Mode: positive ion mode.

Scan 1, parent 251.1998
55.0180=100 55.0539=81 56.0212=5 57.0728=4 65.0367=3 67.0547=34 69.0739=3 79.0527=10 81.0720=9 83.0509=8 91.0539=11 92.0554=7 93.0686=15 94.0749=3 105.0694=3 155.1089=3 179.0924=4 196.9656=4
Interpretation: Ion formula C16H27O2+; adduct and structure open. Eluted at 3.1 min.
Peak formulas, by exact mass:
  55.0180 = C3H3O+ (loss of C13H24O)
  55.0539 = C4H7+ (loss of C12H20O2)
  67.0547 = C5H7+ (loss of C11H20O2)
  79.0527 = C6H7+ (loss of C10H20O2)
  91.0539 = C7H7+ (loss of C9H20O2)
  93.0686 = C7H9+ (loss of C9H18O2)

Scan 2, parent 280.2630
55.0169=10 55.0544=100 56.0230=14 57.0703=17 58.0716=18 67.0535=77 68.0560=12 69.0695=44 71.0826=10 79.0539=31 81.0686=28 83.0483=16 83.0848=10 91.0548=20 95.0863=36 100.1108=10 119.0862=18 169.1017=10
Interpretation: Ion formula C18H34NO+; adduct and structure open. Eluted at 3.2 min.
Peak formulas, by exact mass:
  55.0169 = C3H3O+
  55.0544 = C4H7+
  57.0703 = C4H9+
  67.0535 = C5H7+
  69.0695 = C5H9+
  79.0539 = C6H7+
  81.0686 = C6H9+ (loss of C12H25NO)
  83.0483 = C5H7O+ (loss of C13H27N)
  83.0848 = C6H11+ (loss of C12H23NO)
  91.0548 = C7H7+ (loss of C11H27NO)
  95.0863 = C7H11+ (loss of C11H23NO)
  100.1108 = C6H14N+ (loss of C12H20O)
  119.0862 = C9H11+ (loss of C9H23NO)

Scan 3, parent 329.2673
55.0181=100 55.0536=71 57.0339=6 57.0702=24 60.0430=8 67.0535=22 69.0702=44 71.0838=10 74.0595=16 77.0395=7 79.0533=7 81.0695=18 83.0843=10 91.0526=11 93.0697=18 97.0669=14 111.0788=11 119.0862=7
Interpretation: Likely formula C19H36O4 ([M+H]+, ion C19H37O4+). Eluted at 3.1 min.
Peak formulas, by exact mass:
  55.0181 = C3H3O+
  55.0536 = C4H7+
  57.0339 = C3H5O+
  57.0702 = C4H9+
  67.0535 = C5H7+
  69.0702 = C5H9+
  77.0395 = C6H5+
  79.0533 = C6H7+
  81.0695 = C6H9+
  83.0843 = C6H11+
  93.0697 = C7H9+
  119.0862 = C9H11+

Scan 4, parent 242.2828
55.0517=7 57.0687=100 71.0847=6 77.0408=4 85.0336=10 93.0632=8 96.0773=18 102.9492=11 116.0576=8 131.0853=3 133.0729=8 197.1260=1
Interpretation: Ion formula C16H36N+; adduct and structure open. Eluted at 3.4 min.
Peak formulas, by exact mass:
  57.0687 = C4H9+ (loss of C12H27N)
  71.0847 = C5H11+ (loss of C11H25N)

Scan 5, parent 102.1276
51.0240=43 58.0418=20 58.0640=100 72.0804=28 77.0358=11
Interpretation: Likely formula C6H15N ([M+H]+, ion C6H16N+). Eluted at 3.3 min.
Peak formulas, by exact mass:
  58.0640 = C3H8N+ (loss of C3H8)
  72.0804 = C4H10N+ (loss of C2H6)
Structure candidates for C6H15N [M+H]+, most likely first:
  Triethylamine, CCN(CC)CC 0.39
  hexylamine, CCCCCCN 0.13
  N,N-dimethylbutylamine, CCCCN(C)C 0.11
  1,3-Dimethylbutylamine, CC(C)CC(C)N 0.04
  none of these 0.33

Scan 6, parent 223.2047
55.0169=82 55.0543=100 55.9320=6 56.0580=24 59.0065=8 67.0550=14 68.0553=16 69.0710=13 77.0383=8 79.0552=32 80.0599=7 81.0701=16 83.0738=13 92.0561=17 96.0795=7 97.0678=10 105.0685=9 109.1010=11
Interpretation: Ion formula C15H27O+; adduct and structure open. Eluted at 3.2 min.
Peak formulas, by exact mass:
  55.0169 = C3H3O+ (loss of C12H24)
  55.0543 = C4H7+ (loss of C11H20O)
  67.0550 = C5H7+ (loss of C10H20O)
  69.0710 = C5H9+ (loss of C10H18O)
  77.0383 = C6H5+ (loss of C9H22O)
  79.0552 = C6H7+ (loss of C9H20O)
  81.0701 = C6H9+ (loss of C9H18O)
  105.0685 = C8H9+ (loss of C7H18O)
  109.1010 = C8H13+ (loss of C7H14O)

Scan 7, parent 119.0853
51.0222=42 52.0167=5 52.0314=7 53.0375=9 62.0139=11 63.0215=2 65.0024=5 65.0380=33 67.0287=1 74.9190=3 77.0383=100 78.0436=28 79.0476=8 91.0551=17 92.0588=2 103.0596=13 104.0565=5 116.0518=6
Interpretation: Ion formula C9H11+; adduct and structure open. Eluted at 2.8 min.
Peak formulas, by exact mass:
  51.0222 = C4H3+ (loss of C5H8)
  53.0375 = C4H5+ (loss of C5H6)
  65.0380 = C5H5+ (loss of C4H6)
  77.0383 = C6H5+ (loss of C3H6)
  91.0551 = C7H7+ (loss of C2H4)

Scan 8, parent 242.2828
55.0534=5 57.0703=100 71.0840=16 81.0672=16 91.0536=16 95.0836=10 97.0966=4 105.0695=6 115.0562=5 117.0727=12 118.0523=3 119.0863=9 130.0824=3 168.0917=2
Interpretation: Ion formula C16H36N+; adduct and structure open. Class: Organonitrogen compounds. Eluted at 3.4 min.
Peak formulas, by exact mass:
  55.0534 = C4H7+ (loss of C12H29N)
  57.0703 = C4H9+ (loss of C12H27N)
  71.0840 = C5H11+ (loss of C11H25N)

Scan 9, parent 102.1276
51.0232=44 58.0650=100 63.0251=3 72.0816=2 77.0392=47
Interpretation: Likely formula C6H15N ([M+H]+, ion C6H16N+). Eluted at 3.2 min.
Peak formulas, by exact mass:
  58.0650 = C3H8N+ (loss of C3H8)
Structure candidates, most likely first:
  Triethylamine, CCN(CC)CC as [M+H]+ 0.40
  trimethyl(propyl)azanium, CCC[N+](C)(C)C as [M]+ 0.22
  N,N-dimethylbutylamine, CCCCN(C)C as [M+H]+ 0.05
  diethyl(dimethyl)azanium, CC[N+](C)(C)CC as [M]+ 0.04
  none of these 0.29

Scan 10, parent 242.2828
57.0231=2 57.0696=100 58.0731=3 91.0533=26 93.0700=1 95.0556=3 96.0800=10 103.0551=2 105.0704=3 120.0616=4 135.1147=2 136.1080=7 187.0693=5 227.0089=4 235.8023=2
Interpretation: Ion formula C16H36N+; adduct and structure open. Eluted at 3.3 min.
Peak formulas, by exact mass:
  57.0696 = C4H9+ (loss of C12H27N)

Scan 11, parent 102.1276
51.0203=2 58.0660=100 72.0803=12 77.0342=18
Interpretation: Likely formula C6H15N ([M+H]+, ion C6H16N+). Eluted at 3.0 min.
Peak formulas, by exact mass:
  58.0660 = C3H8N+ (loss of C3H8)
  72.0803 = C4H10N+ (loss of C2H6)
Structure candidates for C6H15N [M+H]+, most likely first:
  Triethylamine, CCN(CC)CC 0.38
  hexylamine, CCCCCCN 0.07
  N,N-dimethylbutylamine, CCCCN(C)C 0.05
  none of these 0.50

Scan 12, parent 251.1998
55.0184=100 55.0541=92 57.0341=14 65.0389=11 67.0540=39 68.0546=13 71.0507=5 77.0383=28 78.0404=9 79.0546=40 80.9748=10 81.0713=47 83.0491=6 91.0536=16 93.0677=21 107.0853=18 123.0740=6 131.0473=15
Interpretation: Ion formula C16H27O2+; adduct and structure open. Eluted at 3.1 min.
Peak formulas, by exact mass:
  55.0184 = C3H3O+ (loss of C13H24O)
  55.0541 = C4H7+ (loss of C12H20O2)
  57.0341 = C3H5O+ (loss of C13H22O)
  65.0389 = C5H5+ (loss of C11H22O2)
  67.0540 = C5H7+ (loss of C11H20O2)
  77.0383 = C6H5+ (loss of C10H22O2)
  79.0546 = C6H7+ (loss of C10H20O2)
  83.0491 = C5H7O+ (loss of C11H20O)
  91.0536 = C7H7+ (loss of C9H20O2)
  107.0853 = C8H11+ (loss of C8H16O2)

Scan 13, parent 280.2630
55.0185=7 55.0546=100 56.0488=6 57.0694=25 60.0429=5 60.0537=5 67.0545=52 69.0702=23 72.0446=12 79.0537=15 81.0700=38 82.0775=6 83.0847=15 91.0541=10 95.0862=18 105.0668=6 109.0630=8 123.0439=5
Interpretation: Ion formula C18H34NO+; adduct and structure open. Eluted at 3.2 min.
Peak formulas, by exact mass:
  55.0185 = C3H3O+
  55.0546 = C4H7+
  56.0488 = C3H6N+
  57.0694 = C4H9+
  60.0429 = C2H6NO+
  67.0545 = C5H7+
  69.0702 = C5H9+
  72.0446 = C3H6NO+
  79.0537 = C6H7+
  81.0700 = C6H9+ (loss of C12H25NO)
  83.0847 = C6H11+ (loss of C12H23NO)
  91.0541 = C7H7+ (loss of C11H27NO)
  95.0862 = C7H11+ (loss of C11H23NO)

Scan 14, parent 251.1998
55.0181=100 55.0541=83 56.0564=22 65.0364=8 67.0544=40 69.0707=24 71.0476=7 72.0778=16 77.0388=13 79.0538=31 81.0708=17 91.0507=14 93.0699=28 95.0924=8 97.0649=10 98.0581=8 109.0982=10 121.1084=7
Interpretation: Ion formula C16H27O2+; adduct and structure open. Eluted at 3.2 min.
Peak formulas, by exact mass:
  55.0181 = C3H3O+ (loss of C13H24O)
  55.0541 = C4H7+ (loss of C12H20O2)
  67.0544 = C5H7+ (loss of C11H20O2)
  69.0707 = C5H9+ (loss of C11H18O2)
  71.0476 = C4H7O+ (loss of C12H20O)
  77.0388 = C6H5+ (loss of C10H22O2)
  79.0538 = C6H7+ (loss of C10H20O2)
  81.0708 = C6H9+ (loss of C10H18O2)
  93.0699 = C7H9+ (loss of C9H18O2)
  97.0649 = C6H9O+ (loss of C10H18O)

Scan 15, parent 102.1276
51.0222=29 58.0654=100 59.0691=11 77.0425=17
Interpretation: Likely formula C6H15N ([M+H]+, ion C6H16N+). Eluted at 3.2 min.
Peak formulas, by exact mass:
  58.0654 = C3H8N+ (loss of C3H8)
Structure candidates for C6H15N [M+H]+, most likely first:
  Triethylamine, CCN(CC)CC 0.35
  Dipropylamine, CCCNCCC 0.11
  1,3-Dimethylbutylamine, CC(C)CC(C)N 0.09
  N,N-dimethylbutylamine, CCCCN(C)C 0.07
  none of these 0.38

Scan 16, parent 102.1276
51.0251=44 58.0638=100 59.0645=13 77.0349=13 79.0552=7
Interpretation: Likely formula C6H15N ([M+H]+, ion C6H16N+). Eluted at 3.0 min.
Peak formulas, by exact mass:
  58.0638 = C3H8N+ (loss of C3H8)
Structure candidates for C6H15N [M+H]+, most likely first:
  Triethylamine, CCN(CC)CC 0.38
  1,3-Dimethylbutylamine, CC(C)CC(C)N 0.10
  N,N-dimethylbutylamine, CCCCN(C)C 0.08
  hexylamine, CCCCCCN 0.08
  none of these 0.36

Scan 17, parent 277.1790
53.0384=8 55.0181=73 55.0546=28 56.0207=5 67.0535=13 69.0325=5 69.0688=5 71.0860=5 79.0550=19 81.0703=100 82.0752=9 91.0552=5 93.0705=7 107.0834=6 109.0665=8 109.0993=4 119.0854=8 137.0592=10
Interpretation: Ion formula C17H25O3+; adduct and structure open. Eluted at 3.2 min.
Peak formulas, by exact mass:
  53.0384 = C4H5+
  55.0181 = C3H3O+
  55.0546 = C4H7+
  67.0535 = C5H7+
  69.0325 = C4H5O+
  69.0688 = C5H9+
  71.0860 = C5H11+
  79.0550 = C6H7+ (loss of C11H18O3)
  81.0703 = C6H9+ (loss of C11H16O3)
  91.0552 = C7H7+ (loss of C10H18O3)
  93.0705 = C7H9+ (loss of C10H16O3)
  119.0854 = C9H11+ (loss of C8H14O3)
  137.0592 = C8H9O2+ (loss of C9H16O)

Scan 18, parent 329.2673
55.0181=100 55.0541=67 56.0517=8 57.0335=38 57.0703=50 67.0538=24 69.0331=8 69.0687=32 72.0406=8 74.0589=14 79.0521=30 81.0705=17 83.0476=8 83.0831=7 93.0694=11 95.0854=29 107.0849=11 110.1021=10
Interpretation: Likely formula C19H36O4 ([M+H]+, ion C19H37O4+). Eluted at 3.1 min.
Peak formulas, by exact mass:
  55.0181 = C3H3O+
  55.0541 = C4H7+
  57.0335 = C3H5O+
  57.0703 = C4H9+
  67.0538 = C5H7+
  69.0331 = C4H5O+
  69.0687 = C5H9+
  81.0705 = C6H9+
  83.0476 = C5H7O+
  93.0694 = C7H9+
  95.0854 = C7H11+
  107.0849 = C8H11+

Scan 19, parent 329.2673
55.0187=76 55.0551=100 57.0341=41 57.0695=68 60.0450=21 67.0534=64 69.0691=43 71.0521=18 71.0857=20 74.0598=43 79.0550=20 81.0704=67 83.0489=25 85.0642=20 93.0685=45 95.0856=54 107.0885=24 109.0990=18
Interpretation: Likely formula C19H36O4 ([M+H]+, ion C19H37O4+). Eluted at 3.1 min.
Peak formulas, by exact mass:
  55.0187 = C3H3O+
  55.0551 = C4H7+
  57.0341 = C3H5O+
  57.0695 = C4H9+
  67.0534 = C5H7+
  69.0691 = C5H9+
  71.0857 = C5H11+
  79.0550 = C6H7+
  81.0704 = C6H9+
  83.0489 = C5H7O+
  85.0642 = C5H9O+
  93.0685 = C7H9+
  95.0856 = C7H11+

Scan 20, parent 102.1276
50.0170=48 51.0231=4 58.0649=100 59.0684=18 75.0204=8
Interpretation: Likely formula C6H15N ([M+H]+, ion C6H16N+). Class: Organonitrogen compounds. Eluted at 2.9 min.
Peak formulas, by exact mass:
  58.0649 = C3H8N+ (loss of C3H8)
Structure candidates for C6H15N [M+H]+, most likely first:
  Triethylamine, CCN(CC)CC 0.30
  hexylamine, CCCCCCN 0.10
  Dipropylamine, CCCNCCC 0.09
  N,N-dimethylbutylamine, CCCCN(C)C 0.09
  none of these 0.42

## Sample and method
Species named by the depositors: Marine sponges, algae and tunicates
Study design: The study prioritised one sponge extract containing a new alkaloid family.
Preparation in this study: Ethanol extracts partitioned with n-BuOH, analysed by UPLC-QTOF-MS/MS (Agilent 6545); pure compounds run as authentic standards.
This injection: material: marine sponge n-BuOH extract; extract: n-BuOH partition of EtOH extract; method: UPLC-QTOF MS/MS, Agilent 6545
Study: Marine Specimens Lab
MassIVE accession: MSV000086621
